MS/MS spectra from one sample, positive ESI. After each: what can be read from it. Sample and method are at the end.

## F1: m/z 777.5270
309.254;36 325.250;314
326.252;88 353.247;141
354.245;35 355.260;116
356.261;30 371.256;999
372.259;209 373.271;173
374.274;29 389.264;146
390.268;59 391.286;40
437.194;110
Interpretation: Ion formula C48H73O8+; adduct and structure open. Likely class: Steroids and steroid derivatives. (p = 0.98). Observed at 6.0 min.
Assigned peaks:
  437.194: C26H29O6+
  389.264: C24H37O4+
  373.271: C24H37O3+
  371.256: C24H35O3+
  355.260: C24H35O2+
  325.250: C23H33O+

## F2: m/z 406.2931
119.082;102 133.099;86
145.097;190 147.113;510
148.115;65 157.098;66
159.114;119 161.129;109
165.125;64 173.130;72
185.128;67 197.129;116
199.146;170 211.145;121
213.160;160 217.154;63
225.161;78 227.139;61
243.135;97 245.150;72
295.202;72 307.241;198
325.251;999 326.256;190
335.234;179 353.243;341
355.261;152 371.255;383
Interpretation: Ion formula C24H40NO4+; adduct and structure open. Likely class: Steroids and steroid derivatives. (p = 1.00). Observed at 6.1 min.
Assigned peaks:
  371.255: C24H35O3+ (H2O + NH3 lost)
  353.243: C24H33O2+ (2 H2O + NH3 lost)
  335.234: C24H31O+ (H9NO3 lost)
  325.251: C23H33O+ (CH7NO3 lost)
  307.241: C23H31+ (CH9NO4 lost)
  295.202: C21H27O+ (C3H13NO3 lost)
  245.150: C16H21O2+ (C8H19NO2 lost)
  213.160: C16H21+ (C8H19NO4 lost)
  211.145: C16H19+ (C8H21NO4 lost)
  199.146: C15H19+
  197.129: C15H17+
  173.130: C13H17+
  165.125: C11H17O+
  157.098: C12H13+
  133.099: C10H13+

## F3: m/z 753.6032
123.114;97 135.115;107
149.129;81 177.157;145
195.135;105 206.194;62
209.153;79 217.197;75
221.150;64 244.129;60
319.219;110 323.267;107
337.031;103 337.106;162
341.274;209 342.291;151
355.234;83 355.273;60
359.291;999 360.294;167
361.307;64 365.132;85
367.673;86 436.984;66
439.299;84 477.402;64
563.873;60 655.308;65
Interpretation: Ion formula C48H81O6+; adduct and structure open. (p = 0.93). Observed at 7.3 min.
Assigned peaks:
  477.402: C34H53O+
  439.299: C25H43O6+
  361.307: C24H41O2+
  359.291: C24H39O2+
  221.150: C14H21O2+
  195.135: C12H19O2+
  135.115: C10H15+
  123.114: C9H15+

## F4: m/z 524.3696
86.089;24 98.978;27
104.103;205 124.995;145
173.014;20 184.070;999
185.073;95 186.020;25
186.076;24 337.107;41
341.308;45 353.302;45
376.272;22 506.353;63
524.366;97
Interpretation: Ion formula C26H55NO7P+; adduct and structure open. Likely class: Glycerophospholipids. (p = 1.00). Observed at 7.4 min.
Assigned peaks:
  524.366: C26H55NO7P+ precursor
  506.353: C26H53NO6P+ (H2O lost)
  353.302: C22H41O3+ (C4H14NO4P lost)
  184.070: C9H12O4+•

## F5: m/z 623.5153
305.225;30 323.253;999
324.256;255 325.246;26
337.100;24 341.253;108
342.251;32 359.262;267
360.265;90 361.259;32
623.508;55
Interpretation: Ion formula C36H72NaO6+; adduct and structure open. (p = 0.97). Observed at 7.5 min.

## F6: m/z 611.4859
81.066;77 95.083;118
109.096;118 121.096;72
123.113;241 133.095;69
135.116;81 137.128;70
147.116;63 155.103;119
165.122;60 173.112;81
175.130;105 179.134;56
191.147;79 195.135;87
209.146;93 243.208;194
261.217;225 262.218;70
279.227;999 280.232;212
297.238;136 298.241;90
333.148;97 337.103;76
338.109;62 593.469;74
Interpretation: Ion formula C36H67O7+; adduct and structure open. (p = 0.94). Observed at 8.1 min.
Assigned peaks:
  593.469: C36H65O6+ (H2O lost)
  297.238: C18H33O3+
  279.227: C18H31O2+
  261.217: C18H29O+
  243.208: C18H27+
  195.135: C12H19O2+
  175.130: C9H19O3+
  147.116: C11H15+
  135.116: C10H15+

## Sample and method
Organism or sample type: Mus musculus
Instrument: maXis
Strain: C57BL/6NHsd
Material: feces
Study: Letrozole Treated Mice Fecal Metabolome
Accession: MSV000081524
